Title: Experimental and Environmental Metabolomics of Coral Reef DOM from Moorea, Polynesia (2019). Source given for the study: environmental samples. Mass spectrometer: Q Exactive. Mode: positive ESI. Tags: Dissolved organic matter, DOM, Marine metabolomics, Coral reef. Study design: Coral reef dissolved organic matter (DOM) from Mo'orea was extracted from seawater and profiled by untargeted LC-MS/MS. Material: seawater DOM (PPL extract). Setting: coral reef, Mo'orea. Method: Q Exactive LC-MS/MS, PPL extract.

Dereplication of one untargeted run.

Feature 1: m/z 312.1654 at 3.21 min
75.0443 -> I=12 [C3H7O2+], 87.0442 -> I=16 [C4H7O2+], 93.0336 -> I=21 [C6H5O+], 111.0441 -> I=20 [C6H7O2+], 121.0285 -> I=22 [C7H5O2+], 127.0391 -> I=39 [C6H7O3+], 139.0391 -> I=51 [C7H7O3+], 153.0547 -> I=36 [C8H9O3+], 157.0498 -> I=15 [C7H9O4+], 169.0497 -> I=14 [C8H9O4+], 171.0653 -> I=39 [C8H11O4+], 181.0497 -> I=36 [C9H9O4+], 195.0654 -> I=19 [C10H11O4+], 199.0601 -> I=13 [C9H11O5+], 213.0759 -> I=100 [C10H13O5+ (C2H13NO3 lost)], 227.0916 -> I=15 [C11H15O5+ (CH11NO3 lost)], 231.0863 -> I=55 [C10H15O6+ (C2H11NO2 lost)], 245.1022 -> I=40 [C11H17O6+ (CH9NO2 lost)]
Best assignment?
Likely formula C12H22O8 ([M+NH4]+, ion C12H26NO8+). (p = 0.92)

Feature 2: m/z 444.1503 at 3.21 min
99.0441 -> I=47 [C5H7O2+], 111.0442 -> I=64 [C6H7O2+], 127.0390 -> I=69 [C6H7O3+], 141.0547 -> I=40 [C7H9O3+], 155.0341 -> I=49 [C7H7O4+], 169.0497 -> I=66 [C8H9O4+], 317.1025 -> I=42 [C17H17O6+], 345.0968 -> I=51 [C18H17O7+ (CH9NO4 lost)], 345.1339 -> I=55, 363.1076 -> I=70 [C18H19O8+ (CH7NO3 lost)], 363.1451 -> I=46, 373.1292 -> I=40, 381.1160 -> I=49, 391.1017 -> I=74 [C19H19O9+ (2 H2O + NH3 lost)], 391.1404 -> I=63, 409.1129 -> I=100 [C19H21O10+ (H2O + NH3 lost)], 409.1535 -> I=61, 427.1160 -> I=46
Identity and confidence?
Likely formula C19H22O11 ([M+NH4]+, ion C19H26NO11+). (p = 0.96)

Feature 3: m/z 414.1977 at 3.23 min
75.0444 -> I=11 [C3H7O2+], 83.0493 -> I=9 [C5H7O+], 85.0286 -> I=7 [C4H5O2+], 99.0441 -> I=24 [C5H7O2+], 111.0441 -> I=20 [C6H7O2+], 113.0233 -> I=6 [C5H5O3+], 125.0598 -> I=7 [C7H9O2+], 127.0391 -> I=19 [C6H7O3+], 141.0547 -> I=15 [C7H9O3+], 145.0497 -> I=10 [C6H9O4+], 155.0340 -> I=37 [C7H7O4+], 169.0497 -> I=100 [C8H9O4+], 173.0447 -> I=11 [C7H9O5+], 187.0603 -> I=21 [C8H11O5+], 201.0757 -> I=18 [C9H13O5+], 361.1283 -> I=8, 379.1024 -> I=8, 379.1398 -> I=9
What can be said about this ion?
Likely formula C16H28O11 ([M+NH4]+, ion C16H32NO11+). Class: Organooxygen compounds. (p = 0.95)

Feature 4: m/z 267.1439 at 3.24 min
87.0442 -> I=5 [C4H7O2+], 89.0598 -> I=20 [C4H9O2+], 97.0286 -> I=4 [C5H5O2+], 103.0391 -> I=4, 117.0547 -> I=100 [C5H9O3+], 124.0759 -> I=3, 133.0860 -> I=11 [C6H13O3+], 161.0810 -> I=4, 161.0962 -> I=4, 189.0904 -> I=4, 204.1020 -> I=5, 221.1320 -> I=5, 222.1127 -> I=7, 231.1503 -> I=9, 235.1086 -> I=5, 249.1261 -> I=15, 249.1599 -> I=9, 250.1072 -> I=10
What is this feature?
Likely formula C11H22O7 ([M+H]+, ion C11H23O7+). (p = 0.98)

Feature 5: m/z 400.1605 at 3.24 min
83.0493 -> I=26 [C5H7O+], 85.0285 -> I=44 [C4H5O2+], 87.0442 -> I=54 [C4H7O2+], 97.0285 -> I=28 [C5H5O2+], 99.0441 -> I=71 [C5H7O2+], 111.0441 -> I=71 [C6H7O2+], 127.0391 -> I=100 [C6H7O3+], 155.0340 -> I=93 [C7H7O4+], 169.0496 -> I=27 [C8H9O4+], 173.0448 -> I=44 [C7H9O5+], 187.0604 -> I=58 [C8H11O5+], 273.1126 -> I=25 [C16H17O4+], 301.1071 -> I=35 [C17H17O5+ (CH9NO4 lost)], 319.1180 -> I=50 [C17H19O6+ (CH7NO3 lost)], 337.1295 -> I=32, 347.1134 -> I=54 [C18H19O7+ (2 H2O + NH3 lost)], 365.1247 -> I=79, 383.1358 -> I=49
Annotation?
Likely formula C18H22O9 ([M+NH4]+, ion C18H26NO9+). (p = 0.98)
